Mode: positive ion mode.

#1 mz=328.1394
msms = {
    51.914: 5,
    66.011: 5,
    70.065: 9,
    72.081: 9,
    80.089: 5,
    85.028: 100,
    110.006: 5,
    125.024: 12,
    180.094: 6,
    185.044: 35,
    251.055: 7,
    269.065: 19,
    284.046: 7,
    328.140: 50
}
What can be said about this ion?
The ion is C15H22NO7+. It comes off at 3.0 min.
Peak assignments: m/z 328.140 precursor | m/z 269.065 C12H13O7+ (loss of C3H9N) | m/z 251.055 C12H11O6+ (loss of C3H11NO) | m/z 185.044 C8H9O5+ | m/z 125.024 C6H5O3+ | m/z 85.028 C4H5O2+ | m/z 72.081 C4H10N+ | m/z 70.065 C4H8N+

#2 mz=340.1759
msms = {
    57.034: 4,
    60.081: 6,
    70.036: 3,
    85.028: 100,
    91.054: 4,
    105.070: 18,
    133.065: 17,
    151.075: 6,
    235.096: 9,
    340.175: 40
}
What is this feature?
The ion is C17H26NO6+. Class: Fatty Acyls. It comes off at 3.7 min.
Peak assignments: m/z 340.175 precursor | m/z 235.096 C13H15O4+ | m/z 151.075 C9H11O2+ | m/z 133.065 C9H9O+ | m/z 105.070 C8H9+ | m/z 85.028 C4H5O2+ | m/z 60.081 C3H10N+

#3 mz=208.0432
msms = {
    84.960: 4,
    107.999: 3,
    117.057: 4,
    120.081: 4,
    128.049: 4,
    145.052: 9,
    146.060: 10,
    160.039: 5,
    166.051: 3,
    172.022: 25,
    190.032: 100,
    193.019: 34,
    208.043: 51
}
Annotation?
Ion formula probably C10H10NO2S+. It comes off at 3.8 min.
Peak assignments: m/z 208.043 precursor | m/z 193.019 C9H7NO2S+• | m/z 190.032 C10H8NOS+ (loss of H2O) | m/z 172.022 C10H6NS+ (loss of 2 H2O) | m/z 160.039 C9H6NO2+ (loss of CH4S) | m/z 146.060 C9H8NO+ (loss of CH2OS)

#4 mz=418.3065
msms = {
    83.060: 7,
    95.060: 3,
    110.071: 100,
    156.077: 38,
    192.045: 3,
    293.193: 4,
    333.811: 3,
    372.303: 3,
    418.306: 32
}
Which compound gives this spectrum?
Ion C24H40N3O3+, likely [M+H]+ of C24H39N3O3; structure open. It comes off at 6.5 min.
Peak assignments: m/z 418.306 precursor | m/z 156.077 C6H10N3O2+ | m/z 110.071 C5H8N3+ | m/z 83.060 C4H7N2+

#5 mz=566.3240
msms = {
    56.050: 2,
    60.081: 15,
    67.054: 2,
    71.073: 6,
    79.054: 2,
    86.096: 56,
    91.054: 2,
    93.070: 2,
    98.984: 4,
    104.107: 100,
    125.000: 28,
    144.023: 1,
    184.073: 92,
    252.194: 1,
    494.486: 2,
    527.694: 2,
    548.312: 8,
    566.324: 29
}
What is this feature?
Ion formula probably C30H49NO7P+. It comes off at 7.0 min.
Peak assignments: m/z 566.324 precursor | m/z 548.312 C30H47NO6P+ (loss of H2O) | m/z 184.073 C5H15NO4P+ | m/z 125.000 C2H6O4P+ | m/z 104.107 C5H14NO+ | m/z 86.096 C5H12N+ | m/z 60.081 C3H10N+

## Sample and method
Source: Mus musculus
Acquired on: Q Exactive
Study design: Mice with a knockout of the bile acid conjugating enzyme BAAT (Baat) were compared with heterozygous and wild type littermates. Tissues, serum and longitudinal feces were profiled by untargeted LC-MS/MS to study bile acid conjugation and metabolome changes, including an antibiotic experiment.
Sample metadata: material: liver; extract: 70% methanol
Dataset: BAAT knockout mouse metabolome
